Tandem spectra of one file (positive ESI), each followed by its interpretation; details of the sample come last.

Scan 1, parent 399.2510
mz:98.9840 intensity:10 annotation:H4O4P+ | mz:101.0959 intensity:12 annotation:C6H13O+ | mz:124.9999 intensity:4 annotation:C2H6O4P+ | mz:143.0104 intensity:22 annotation:C2H8O5P+ | mz:195.1382 intensity:3 | mz:199.0731 intensity:100 annotation:C6H16O5P+ | mz:243.0996 intensity:5 annotation:C8H20O6P+ | mz:299.1617 intensity:21 annotation:C12H28O6P+ | mz:338.3056 intensity:10
Result: Formula C18H39O7P, ion [M+H]+. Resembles Tri(butoxyethyl)phosphate (CCCCOCCOP(=O)(OCCOCCCC)OCCOCCCC) but not peak for peak; possibly an isomer. tR 809 s.

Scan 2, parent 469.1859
mz:149.0233 intensity:31 annotation:C8H5O3+ | mz:184.0726 intensity:5 | mz:199.0754 intensity:8 annotation:C13H11O2+ | mz:217.0860 intensity:26 annotation:C13H13O3+ | mz:235.0964 intensity:38 annotation:C13H15O4+ | mz:297.0390 intensity:6 annotation:C16H9O6+ | mz:303.1581 intensity:3 | mz:383.1125 intensity:33 annotation:C21H19O7+ (loss of C5H10O) | mz:385.1289 intensity:3 | mz:401.1229 intensity:100 annotation:C21H21O8+ (loss of C5H8) | mz:469.1851 intensity:42 annotation:precursor
Result: Best ion formula, uncertain: C26H29O8+. tR 810 s.

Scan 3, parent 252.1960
mz:105.0333 intensity:100 annotation:C7H5O+ | mz:146.0000 intensity:26 | mz:178.1592 intensity:26 annotation:C12H20N+ (loss of C3H6O2) | mz:224.2701 intensity:26
Result: Composition C15H26NO2+; not identified further. tR 811 s.

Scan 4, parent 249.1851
mz:111.1167 intensity:3 annotation:C8H15+ | mz:135.0804 intensity:8 annotation:C9H11O+ | mz:137.0598 intensity:4 annotation:C8H9O2+ | mz:149.0961 intensity:4 annotation:C10H13O+ | mz:151.0754 intensity:12 annotation:C9H11O2+ (loss of C7H14) | mz:161.0961 intensity:5 annotation:C11H13O+ (loss of C5H12O) | mz:165.0911 intensity:21 annotation:C10H13O2+ (loss of C6H12) | mz:175.1118 intensity:10 annotation:C12H15O+ (loss of C4H10O) | mz:179.1068 intensity:10 annotation:C11H15O2+ (loss of C5H10) | mz:189.1275 intensity:3 annotation:C13H17O+ (loss of C3H8O) | mz:193.1223 intensity:12 annotation:C12H17O2+ (loss of C4H8) | mz:221.1909 intensity:4 annotation:C15H25O+ (loss of CO) | mz:231.1743 intensity:11 annotation:C16H23O+ (loss of H2O) | mz:249.1850 intensity:100 annotation:precursor
Result: Likely formula C16H24O2 ([M+H]+, ion C16H25O2+). tR 817 s.

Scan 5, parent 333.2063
mz:109.1013 intensity:3 | mz:119.0855 intensity:7 annotation:C9H11+ | mz:121.0286 intensity:3 | mz:135.0806 intensity:19 annotation:C9H11O+ | mz:149.0598 intensity:100 annotation:C9H9O2+ | mz:151.1119 intensity:5 annotation:C10H15O+ | mz:163.1120 intensity:7 annotation:C11H15O+ | mz:165.1273 intensity:3 | mz:183.1382 intensity:11 annotation:C11H19O2+ | mz:189.0912 intensity:21 annotation:C12H13O2+ | mz:193.0499 intensity:3 | mz:203.1068 intensity:4 annotation:C13H15O2+ | mz:287.2007 intensity:6 annotation:C19H27O2+ (loss of CH2O2) | mz:315.1967 intensity:3
Result: Composition C20H29O4+; not identified further. tR 820 s.

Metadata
Organism: Homo sapiens
Acquired on: LTQ Orbitrap Velos
Study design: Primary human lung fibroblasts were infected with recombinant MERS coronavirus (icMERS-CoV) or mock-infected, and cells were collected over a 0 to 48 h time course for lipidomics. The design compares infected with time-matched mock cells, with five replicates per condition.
Material: primary lung fibroblasts
Treatment: icMERS-CoV infection
Time: 0 h
Method: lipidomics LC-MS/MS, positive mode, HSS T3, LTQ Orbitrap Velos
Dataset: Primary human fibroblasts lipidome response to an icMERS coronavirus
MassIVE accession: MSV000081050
